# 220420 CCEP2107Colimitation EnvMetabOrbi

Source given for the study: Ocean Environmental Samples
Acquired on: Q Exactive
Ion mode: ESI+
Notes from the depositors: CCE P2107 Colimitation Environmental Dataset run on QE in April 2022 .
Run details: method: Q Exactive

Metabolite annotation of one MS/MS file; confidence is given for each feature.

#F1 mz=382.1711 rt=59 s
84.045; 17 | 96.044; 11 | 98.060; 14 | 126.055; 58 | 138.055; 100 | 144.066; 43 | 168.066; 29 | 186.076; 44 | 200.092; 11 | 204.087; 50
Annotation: Likely formula C15H27NO10 ([M+H]+, ion C15H28NO10+). Likely class: Organooxygen compounds. Confidence 0.97.
Peak assignments: 84.045 = C4H6NO+ | 96.044 = C5H6NO+ | 98.060 = C5H8NO+ | 126.055 = C6H8NO2+ | 138.055 = C7H8NO2+ | 144.066 = C6H10NO3+ | 168.066 = C8H10NO3+ | 186.076 = C8H12NO4+ (loss of C7H16O6) | 200.092 = C9H14NO4+ (loss of C6H14O6) | 204.087 = C8H14NO5+ (loss of C7H14O5)

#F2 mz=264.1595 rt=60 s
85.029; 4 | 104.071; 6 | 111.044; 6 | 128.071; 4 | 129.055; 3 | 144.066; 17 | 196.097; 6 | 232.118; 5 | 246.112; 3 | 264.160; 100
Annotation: The ion is C15H22NO3+. Confidence 0.95.
Peak assignments: 85.029 = C4H5O2+ (loss of C11H17NO) | 104.071 = C4H10NO2+ (loss of C11H12O) | 111.044 = C6H7O2+ (loss of C9H15NO) | 128.071 = C6H10NO2+ (loss of C9H12O) | 129.055 = C6H9O3+ (loss of C9H13N) | 144.066 = C6H10NO3+ (loss of C9H12) | 196.097 = C10H14NO3+ (loss of C5H8) | 264.160 = C15H22NO3+ precursor

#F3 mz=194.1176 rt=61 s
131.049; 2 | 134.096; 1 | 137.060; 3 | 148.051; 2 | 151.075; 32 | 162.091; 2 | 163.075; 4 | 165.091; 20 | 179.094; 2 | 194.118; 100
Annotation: The ion is C11H16NO2+. Likely class: Tetrahydroisoquinolines. Confidence 1.00.
Peak assignments: 131.049 = C9H7O+ (loss of C2H9NO) | 134.096 = C9H12N+ (loss of C2H4O2) | 137.060 = C8H9O2+ (loss of C3H7N) | 151.075 = C9H11O2+ (loss of C2H5N) | 162.091 = C10H12NO+ (loss of CH4O) | 163.075 = C10H11O2+ (loss of CH5N) | 165.091 = C10H13O2+ (loss of CH3N) | 194.118 = C11H16NO2+ precursor

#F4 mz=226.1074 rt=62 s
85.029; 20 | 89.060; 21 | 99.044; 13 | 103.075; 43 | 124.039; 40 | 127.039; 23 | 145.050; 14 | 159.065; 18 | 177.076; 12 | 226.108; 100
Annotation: Ion C11H16NO4+; neutral C11H15NO4, RDBE 5; structure open.
Peak assignments: 85.029 = C4H5O2+ (loss of C7H11NO2) | 89.060 = C4H9O2+ (loss of C7H7NO2) | 99.044 = C5H7O2+ (loss of C6H9NO2) | 103.075 = C5H11O2+ (loss of C6H5NO2) | 124.039 = C6H6NO2+ (loss of C5H10O2) | 127.039 = C6H7O3+ (loss of C5H9NO) | 145.050 = C6H9O4+ (loss of C5H7N) | 159.065 = C7H11O4+ (loss of C4H5N) | 226.108 = C11H16NO4+ precursor

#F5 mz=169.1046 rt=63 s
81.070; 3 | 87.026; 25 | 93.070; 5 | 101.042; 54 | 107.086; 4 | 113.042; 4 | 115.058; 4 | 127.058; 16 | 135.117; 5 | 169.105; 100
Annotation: The ion is C10H17S+. Confidence 1.00.
Peak assignments: 81.070 = C6H9+ (loss of C4H8S) | 87.026 = C4H7S+ (loss of C6H10) | 93.070 = C7H9+ (loss of C3H8S) | 101.042 = C5H9S+ (loss of C5H8) | 107.086 = C8H11+ (loss of C2H6S) | 113.042 = C6H9S+ (loss of C4H8) | 115.058 = C6H11S+ (loss of C4H6) | 127.058 = C7H11S+ (loss of C3H6) | 135.117 = C10H15+ (loss of H2S) | 169.105 = C10H17S+ precursor

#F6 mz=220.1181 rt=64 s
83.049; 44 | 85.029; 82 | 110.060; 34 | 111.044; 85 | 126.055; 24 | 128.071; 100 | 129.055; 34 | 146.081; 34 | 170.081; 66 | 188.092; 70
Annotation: Likely formula C9H17NO5 ([M+H]+, ion C9H18NO5+). Likely class: Organooxygen compounds. Confidence 0.98.
Peak assignments: 83.049 = C5H7O+ (loss of C4H11NO4) | 85.029 = C4H5O2+ (loss of C5H13NO3) | 110.060 = C6H8NO+ (loss of C3H10O4) | 111.044 = C6H7O2+ (loss of C3H11NO3) | 126.055 = C6H8NO2+ (loss of C3H10O3) | 128.071 = C6H10NO2+ (loss of C3H8O3) | 129.055 = C6H9O3+ (loss of C3H9NO2) | 146.081 = C6H12NO3+ (loss of C3H6O2) | 170.081 = C8H12NO3+ (loss of CH6O2) | 188.092 = C8H14NO4+ (loss of CH4O)

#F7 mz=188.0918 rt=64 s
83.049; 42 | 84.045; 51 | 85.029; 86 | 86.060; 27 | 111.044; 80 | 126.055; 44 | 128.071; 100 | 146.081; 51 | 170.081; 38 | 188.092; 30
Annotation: The ion is C8H14NO4+. Likely class: Organooxygen compounds. May be an in-source fragment. Confidence 1.00.
Peak assignments: 83.049 = C5H7O+ (loss of C3H7NO3) | 84.045 = C4H6NO+ (loss of C4H8O3) | 85.029 = C4H5O2+ (loss of C4H9NO2) | 86.060 = C4H8NO+ (loss of C4H6O3) | 111.044 = C6H7O2+ (loss of C2H7NO2) | 126.055 = C6H8NO2+ (loss of C2H6O2) | 128.071 = C6H10NO2+ (loss of C2H4O2) | 146.081 = C6H12NO3+ (loss of C2H2O) | 170.081 = C8H12NO3+ (loss of H2O) | 188.092 = C8H14NO4+ precursor

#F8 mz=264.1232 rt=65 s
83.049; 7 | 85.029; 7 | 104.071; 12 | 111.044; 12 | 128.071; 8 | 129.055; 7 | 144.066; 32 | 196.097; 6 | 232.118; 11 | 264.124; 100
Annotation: The ion is C14H18NO4+. Confidence 1.00.
Peak assignments: 83.049 = C5H7O+ (loss of C9H11NO3) | 85.029 = C4H5O2+ (loss of C10H13NO2) | 104.071 = C4H10NO2+ (loss of C10H8O2) | 111.044 = C6H7O2+ (loss of C8H11NO2) | 128.071 = C6H10NO2+ (loss of C8H8O2) | 129.055 = C6H9O3+ (loss of C8H9NO) | 144.066 = C6H10NO3+ (loss of C8H8O) | 196.097 = C10H14NO3+ (loss of C4H4O) | 264.124 = C14H18NO4+ precursor

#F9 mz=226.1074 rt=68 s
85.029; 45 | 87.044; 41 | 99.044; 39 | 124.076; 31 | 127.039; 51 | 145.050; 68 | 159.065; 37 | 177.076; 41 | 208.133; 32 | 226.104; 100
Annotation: Ion C11H16NO4+; neutral C11H15NO4, RDBE 5; structure open.
Peak assignments: 85.029 = C4H5O2+ (loss of C7H11NO2) | 87.044 = C4H7O2+ (loss of C7H9NO2) | 99.044 = C5H7O2+ (loss of C6H9NO2) | 124.076 = C7H10NO+ (loss of C4H6O3) | 127.039 = C6H7O3+ (loss of C5H9NO) | 145.050 = C6H9O4+ (loss of C5H7N) | 159.065 = C7H11O4+ (loss of C4H5N)

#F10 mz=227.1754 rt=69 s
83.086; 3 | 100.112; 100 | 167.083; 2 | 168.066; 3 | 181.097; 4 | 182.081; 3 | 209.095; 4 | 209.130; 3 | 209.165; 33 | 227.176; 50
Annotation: The ion is C12H23N2O2+. Confidence 1.00.
Peak assignments: 100.112 = C6H14N+ (loss of C6H9NO2) | 209.165 = C12H21N2O+ (loss of H2O) | 227.176 = C12H23N2O2+ precursor

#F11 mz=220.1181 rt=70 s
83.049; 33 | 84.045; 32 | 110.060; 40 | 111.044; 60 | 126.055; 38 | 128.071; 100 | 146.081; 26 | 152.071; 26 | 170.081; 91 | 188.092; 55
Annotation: Likely formula C9H17NO5 ([M+H]+, ion C9H18NO5+). Likely class: Organooxygen compounds. Confidence 0.99.
Peak assignments: 83.049 = C5H7O+ (loss of C4H11NO4) | 84.045 = C4H6NO+ (loss of C5H12O4) | 110.060 = C6H8NO+ (loss of C3H10O4) | 111.044 = C6H7O2+ (loss of C3H11NO3) | 126.055 = C6H8NO2+ (loss of C3H10O3) | 128.071 = C6H10NO2+ (loss of C3H8O3) | 146.081 = C6H12NO3+ (loss of C3H6O2) | 152.071 = C8H10NO2+ (loss of CH8O3) | 170.081 = C8H12NO3+ (loss of CH6O2) | 188.092 = C8H14NO4+ (loss of CH4O)

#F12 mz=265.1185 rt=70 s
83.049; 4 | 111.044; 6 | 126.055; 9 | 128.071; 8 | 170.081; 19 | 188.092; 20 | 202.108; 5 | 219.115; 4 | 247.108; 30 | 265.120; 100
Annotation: The ion is C13H17N2O4+. Confidence 0.99.
Peak assignments: 83.049 = C5H7O+ (loss of C8H10N2O3) | 111.044 = C6H7O2+ (loss of C7H10N2O2) | 126.055 = C6H8NO2+ (loss of C7H9NO2) | 128.071 = C6H10NO2+ (loss of C7H7NO2) | 170.081 = C8H12NO3+ (loss of C5H5NO) | 188.092 = C8H14NO4+ (loss of C5H3N) | 247.108 = C13H15N2O3+ (loss of H2O) | 265.120 = C13H17N2O4+ precursor
